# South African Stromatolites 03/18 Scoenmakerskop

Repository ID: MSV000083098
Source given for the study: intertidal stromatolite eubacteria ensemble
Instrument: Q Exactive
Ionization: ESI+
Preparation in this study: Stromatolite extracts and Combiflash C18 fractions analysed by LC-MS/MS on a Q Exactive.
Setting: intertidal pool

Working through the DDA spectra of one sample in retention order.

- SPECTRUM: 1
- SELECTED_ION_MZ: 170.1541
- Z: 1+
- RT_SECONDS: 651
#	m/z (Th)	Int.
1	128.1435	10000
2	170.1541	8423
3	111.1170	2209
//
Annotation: Likely formula C10H19NO ([M+H]+, ion C10H20NO+). Confidence 0.90.
Possible structures for C10H19NO [M+H]+ (probability): N-oct-7-enylacetamide, C=CCCCCCCNC(C)=O 30%; none of these 70%

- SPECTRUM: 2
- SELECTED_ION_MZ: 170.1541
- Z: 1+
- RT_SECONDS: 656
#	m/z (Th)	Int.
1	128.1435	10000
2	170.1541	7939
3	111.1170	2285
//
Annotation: Likely formula C10H19NO ([M+H]+, ion C10H20NO+). Confidence 0.90.
Possible structures for C10H19NO [M+H]+ (probability): N-oct-7-enylacetamide, C=CCCCCCCNC(C)=O 30%; none of these 70%

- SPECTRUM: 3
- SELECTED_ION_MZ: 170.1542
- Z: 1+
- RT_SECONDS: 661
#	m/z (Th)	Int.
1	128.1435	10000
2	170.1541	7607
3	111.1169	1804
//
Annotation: Likely formula C10H19NO ([M+H]+, ion C10H20NO+). Confidence 0.90.
Possible structures for C10H19NO [M+H]+ (probability): N-oct-7-enylacetamide, C=CCCCCCCNC(C)=O 30%; none of these 70%

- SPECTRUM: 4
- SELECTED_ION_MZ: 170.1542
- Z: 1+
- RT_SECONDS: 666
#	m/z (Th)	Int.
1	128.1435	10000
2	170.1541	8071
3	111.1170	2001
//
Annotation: Likely formula C10H19NO ([M+H]+, ion C10H20NO+). Confidence 0.92.

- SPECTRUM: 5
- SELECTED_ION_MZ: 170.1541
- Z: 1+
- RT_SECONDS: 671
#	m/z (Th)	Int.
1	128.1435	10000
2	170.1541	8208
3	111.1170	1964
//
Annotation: Likely formula C10H19NO ([M+H]+, ion C10H20NO+). Confidence 0.90.
Possible structures for C10H19NO [M+H]+ (probability): N-oct-7-enylacetamide, C=CCCCCCCNC(C)=O 30%; none of these 70%

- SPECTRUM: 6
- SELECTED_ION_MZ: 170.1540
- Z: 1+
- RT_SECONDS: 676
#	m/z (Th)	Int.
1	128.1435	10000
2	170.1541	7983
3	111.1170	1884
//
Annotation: Likely formula C10H19NO ([M+H]+, ion C10H20NO+). Confidence 0.92.

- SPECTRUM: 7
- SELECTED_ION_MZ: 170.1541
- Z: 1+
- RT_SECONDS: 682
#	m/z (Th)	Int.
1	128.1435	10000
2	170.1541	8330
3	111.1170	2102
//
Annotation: Likely formula C10H19NO ([M+H]+, ion C10H20NO+). Confidence 0.92.

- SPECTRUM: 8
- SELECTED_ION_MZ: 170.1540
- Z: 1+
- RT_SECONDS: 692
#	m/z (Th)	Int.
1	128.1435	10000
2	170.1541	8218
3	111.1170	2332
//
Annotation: Likely formula C10H19NO ([M+H]+, ion C10H20NO+). Confidence 0.92.

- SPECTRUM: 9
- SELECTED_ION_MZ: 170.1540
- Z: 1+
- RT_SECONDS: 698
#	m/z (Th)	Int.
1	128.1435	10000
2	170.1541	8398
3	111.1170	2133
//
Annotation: Likely formula C10H19NO ([M+H]+, ion C10H20NO+). Confidence 0.92.

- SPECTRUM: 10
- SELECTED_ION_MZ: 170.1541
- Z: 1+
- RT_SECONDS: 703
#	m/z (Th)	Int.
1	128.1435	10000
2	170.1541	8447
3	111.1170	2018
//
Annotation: Likely formula C10H19NO ([M+H]+, ion C10H20NO+). Confidence 0.92.

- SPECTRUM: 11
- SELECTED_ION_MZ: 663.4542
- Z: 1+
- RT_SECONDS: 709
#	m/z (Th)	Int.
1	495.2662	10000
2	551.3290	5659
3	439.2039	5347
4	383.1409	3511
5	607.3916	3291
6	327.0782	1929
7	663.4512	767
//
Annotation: Neutral formula C42H63O4P ([M+H]+); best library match Tris(2,4-di-tert-butylphenyl)phosphate, SMILES CC(C)(C)c1ccc(OP(=O)(Oc2ccc(C(C)(C)C)cc2C(C)(C)C)Oc2ccc(C(C)(C)C)cc2C(C)(C)C)c(C(C)(C)C)c1.

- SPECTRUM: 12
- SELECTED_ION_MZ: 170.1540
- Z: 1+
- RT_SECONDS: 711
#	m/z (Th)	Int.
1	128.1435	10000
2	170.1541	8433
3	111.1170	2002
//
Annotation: Likely formula C10H19NO ([M+H]+, ion C10H20NO+). Confidence 0.92.

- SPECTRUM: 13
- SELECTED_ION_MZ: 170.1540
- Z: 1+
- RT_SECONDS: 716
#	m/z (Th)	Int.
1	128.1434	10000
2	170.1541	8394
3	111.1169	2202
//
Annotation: Likely formula C10H19NO ([M+H]+, ion C10H20NO+). Confidence 0.92.

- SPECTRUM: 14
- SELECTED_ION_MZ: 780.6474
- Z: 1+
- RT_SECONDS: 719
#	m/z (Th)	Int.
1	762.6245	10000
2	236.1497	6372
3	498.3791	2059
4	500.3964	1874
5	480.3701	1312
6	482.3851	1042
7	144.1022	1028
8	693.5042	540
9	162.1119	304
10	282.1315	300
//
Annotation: Not annotated.

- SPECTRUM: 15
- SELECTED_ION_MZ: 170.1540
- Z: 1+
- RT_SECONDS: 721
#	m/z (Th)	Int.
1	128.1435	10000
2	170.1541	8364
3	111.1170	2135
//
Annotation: Likely formula C10H19NO ([M+H]+, ion C10H20NO+). Confidence 0.92.

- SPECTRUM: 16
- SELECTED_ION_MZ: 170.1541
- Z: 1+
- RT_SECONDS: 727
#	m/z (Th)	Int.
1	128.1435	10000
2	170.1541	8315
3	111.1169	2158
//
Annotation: Likely formula C10H19NO ([M+H]+, ion C10H20NO+). Confidence 0.92.

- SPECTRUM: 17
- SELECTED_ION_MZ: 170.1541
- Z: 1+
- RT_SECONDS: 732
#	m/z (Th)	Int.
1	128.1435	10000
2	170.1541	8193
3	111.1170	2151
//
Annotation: Likely formula C10H19NO ([M+H]+, ion C10H20NO+). Confidence 0.92.

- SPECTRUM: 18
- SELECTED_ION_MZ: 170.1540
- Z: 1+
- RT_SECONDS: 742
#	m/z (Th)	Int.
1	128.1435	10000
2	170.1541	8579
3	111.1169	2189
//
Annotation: Likely formula C10H19NO ([M+H]+, ion C10H20NO+). Confidence 0.92.

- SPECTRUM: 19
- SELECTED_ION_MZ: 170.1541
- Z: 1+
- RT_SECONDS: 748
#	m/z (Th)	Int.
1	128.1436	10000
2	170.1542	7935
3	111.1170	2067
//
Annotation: Likely formula C10H19NO ([M+H]+, ion C10H20NO+). Confidence 0.92.

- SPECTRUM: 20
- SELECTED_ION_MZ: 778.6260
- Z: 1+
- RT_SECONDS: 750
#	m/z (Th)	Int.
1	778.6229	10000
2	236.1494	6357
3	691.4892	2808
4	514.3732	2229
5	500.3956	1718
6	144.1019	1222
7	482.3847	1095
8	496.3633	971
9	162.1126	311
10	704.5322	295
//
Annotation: Unassigned.

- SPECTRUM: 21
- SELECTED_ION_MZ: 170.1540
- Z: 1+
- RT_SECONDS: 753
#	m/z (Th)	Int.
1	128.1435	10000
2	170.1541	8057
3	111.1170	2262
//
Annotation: Likely formula C10H19NO ([M+H]+, ion C10H20NO+). Confidence 0.90.
Possible structures for C10H19NO [M+H]+ (probability): N-oct-7-enylacetamide, C=CCCCCCCNC(C)=O 30%; none of these 70%

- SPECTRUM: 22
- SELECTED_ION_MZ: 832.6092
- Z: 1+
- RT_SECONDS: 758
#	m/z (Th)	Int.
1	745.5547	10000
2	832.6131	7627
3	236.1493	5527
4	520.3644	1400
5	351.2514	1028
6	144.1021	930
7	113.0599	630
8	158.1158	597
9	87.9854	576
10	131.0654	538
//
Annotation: Level 3: DGTS 42:10 | C52H81NO7 | [M+H]+.

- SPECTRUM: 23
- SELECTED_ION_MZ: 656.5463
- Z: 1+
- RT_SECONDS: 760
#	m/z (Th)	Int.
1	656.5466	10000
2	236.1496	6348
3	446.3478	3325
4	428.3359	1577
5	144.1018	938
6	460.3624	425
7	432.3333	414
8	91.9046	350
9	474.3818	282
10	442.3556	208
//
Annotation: Fragments are those of a DGTS or DGTA betaine lipid. Mass fits DGTS 28:0, C38H73NO7, as [M+H]+.

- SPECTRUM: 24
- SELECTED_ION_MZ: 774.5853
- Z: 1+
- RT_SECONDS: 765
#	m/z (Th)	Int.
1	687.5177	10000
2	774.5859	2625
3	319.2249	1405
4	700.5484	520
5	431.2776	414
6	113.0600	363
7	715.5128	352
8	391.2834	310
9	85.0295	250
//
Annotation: C46H80NO8+ fits the precursor and fragments; [M+H]+ of C46H79NO8. Structure not assigned.

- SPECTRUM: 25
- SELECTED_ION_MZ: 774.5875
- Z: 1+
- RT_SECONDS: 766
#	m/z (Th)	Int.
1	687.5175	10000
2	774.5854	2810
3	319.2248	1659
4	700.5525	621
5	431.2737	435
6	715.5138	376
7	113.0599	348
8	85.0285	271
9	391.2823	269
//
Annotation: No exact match. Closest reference: DGTS 36:6 ([M+H]+ 756.5773), shifted by +18.0106 (+H2O). 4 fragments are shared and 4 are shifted. Ion formula C46H80NO8+. Probably water added: a hydrated form, or a less dehydrated ion of the same compound; the site is not known. The scaffold is a hypothesis.

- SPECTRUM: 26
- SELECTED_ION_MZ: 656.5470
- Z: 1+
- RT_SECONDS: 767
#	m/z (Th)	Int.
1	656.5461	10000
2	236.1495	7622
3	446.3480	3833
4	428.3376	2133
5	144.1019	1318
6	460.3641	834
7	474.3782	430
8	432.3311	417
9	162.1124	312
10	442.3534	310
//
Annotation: Fragments are those of a DGTS or DGTA betaine lipid. Mass fits DGTS 28:0, C38H73NO7, as [M+H]+.

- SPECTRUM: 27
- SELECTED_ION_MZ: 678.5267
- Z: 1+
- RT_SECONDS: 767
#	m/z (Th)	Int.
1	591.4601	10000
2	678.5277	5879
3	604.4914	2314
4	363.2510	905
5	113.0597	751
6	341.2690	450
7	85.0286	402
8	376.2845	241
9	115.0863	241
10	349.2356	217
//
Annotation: Tentative composition C38H73NNaO7+.

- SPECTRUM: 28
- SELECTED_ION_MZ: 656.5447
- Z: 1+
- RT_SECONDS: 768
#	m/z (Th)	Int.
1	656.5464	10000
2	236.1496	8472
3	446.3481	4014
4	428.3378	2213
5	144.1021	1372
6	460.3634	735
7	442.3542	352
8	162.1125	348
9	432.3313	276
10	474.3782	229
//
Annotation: [M+H]+ of DGTS 28:0, C38H73NO7 (rule-based lipid annotation).

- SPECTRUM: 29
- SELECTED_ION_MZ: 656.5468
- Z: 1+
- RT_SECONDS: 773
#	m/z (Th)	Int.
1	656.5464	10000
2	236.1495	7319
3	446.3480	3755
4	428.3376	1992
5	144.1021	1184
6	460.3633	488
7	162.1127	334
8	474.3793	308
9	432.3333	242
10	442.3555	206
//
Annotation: [M+H]+ of DGTS 28:0, C38H73NO7 (rule-based lipid annotation).

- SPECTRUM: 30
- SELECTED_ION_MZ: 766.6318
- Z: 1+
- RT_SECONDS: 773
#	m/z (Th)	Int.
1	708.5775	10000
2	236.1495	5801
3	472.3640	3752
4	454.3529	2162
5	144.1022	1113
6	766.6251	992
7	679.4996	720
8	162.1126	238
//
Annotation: No confident match or formula.

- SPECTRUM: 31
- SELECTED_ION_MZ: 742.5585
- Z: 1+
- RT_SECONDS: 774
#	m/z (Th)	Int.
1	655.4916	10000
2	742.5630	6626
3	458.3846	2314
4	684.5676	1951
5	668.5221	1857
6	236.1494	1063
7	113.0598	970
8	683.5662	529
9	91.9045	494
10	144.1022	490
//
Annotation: Lipid: DGTS 35:6 (C45H75NO7, [M+H]+).

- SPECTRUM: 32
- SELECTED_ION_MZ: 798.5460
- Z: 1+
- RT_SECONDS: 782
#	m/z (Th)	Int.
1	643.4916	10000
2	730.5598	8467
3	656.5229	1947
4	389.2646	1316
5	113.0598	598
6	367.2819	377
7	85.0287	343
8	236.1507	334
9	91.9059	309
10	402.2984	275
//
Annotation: No annotation.

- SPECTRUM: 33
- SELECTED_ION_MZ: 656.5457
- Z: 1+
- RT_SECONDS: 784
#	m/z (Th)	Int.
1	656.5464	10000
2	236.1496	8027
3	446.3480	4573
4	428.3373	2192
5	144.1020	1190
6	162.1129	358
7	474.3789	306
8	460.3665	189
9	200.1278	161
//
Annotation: Lipid: DGTS 28:0 (C38H73NO7, [M+H]+).

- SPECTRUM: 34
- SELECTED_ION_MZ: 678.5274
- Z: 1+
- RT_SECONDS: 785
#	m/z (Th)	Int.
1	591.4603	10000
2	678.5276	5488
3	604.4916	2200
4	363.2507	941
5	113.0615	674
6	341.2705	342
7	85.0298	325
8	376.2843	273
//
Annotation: Tentative composition C38H73NNaO7+.

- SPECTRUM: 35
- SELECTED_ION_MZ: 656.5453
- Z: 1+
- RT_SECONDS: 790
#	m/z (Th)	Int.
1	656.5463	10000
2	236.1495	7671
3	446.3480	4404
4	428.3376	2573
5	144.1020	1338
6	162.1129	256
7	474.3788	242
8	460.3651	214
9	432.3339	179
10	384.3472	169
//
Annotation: [M+H]+ of DGTS 28:0, C38H73NO7 (rule-based lipid annotation).

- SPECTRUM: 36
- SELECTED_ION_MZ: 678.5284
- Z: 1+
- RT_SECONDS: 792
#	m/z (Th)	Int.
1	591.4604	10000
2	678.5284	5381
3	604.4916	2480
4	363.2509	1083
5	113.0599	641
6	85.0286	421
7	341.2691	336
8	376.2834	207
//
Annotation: Tentative composition C38H73NNaO7+.

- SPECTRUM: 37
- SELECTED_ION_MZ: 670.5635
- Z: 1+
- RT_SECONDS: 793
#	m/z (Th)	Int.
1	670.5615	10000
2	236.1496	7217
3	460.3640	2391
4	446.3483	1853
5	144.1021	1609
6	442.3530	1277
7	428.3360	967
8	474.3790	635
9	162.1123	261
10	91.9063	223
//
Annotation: Lipid: DGTS 29:0 (C39H75NO7, [M+H]+).

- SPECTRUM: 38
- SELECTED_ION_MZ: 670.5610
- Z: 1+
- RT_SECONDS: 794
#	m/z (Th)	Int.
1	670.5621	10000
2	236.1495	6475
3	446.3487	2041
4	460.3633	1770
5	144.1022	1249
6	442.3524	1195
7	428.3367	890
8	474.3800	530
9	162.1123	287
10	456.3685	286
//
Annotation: Lipid: DGTS 29:0 (C39H75NO7, [M+H]+).
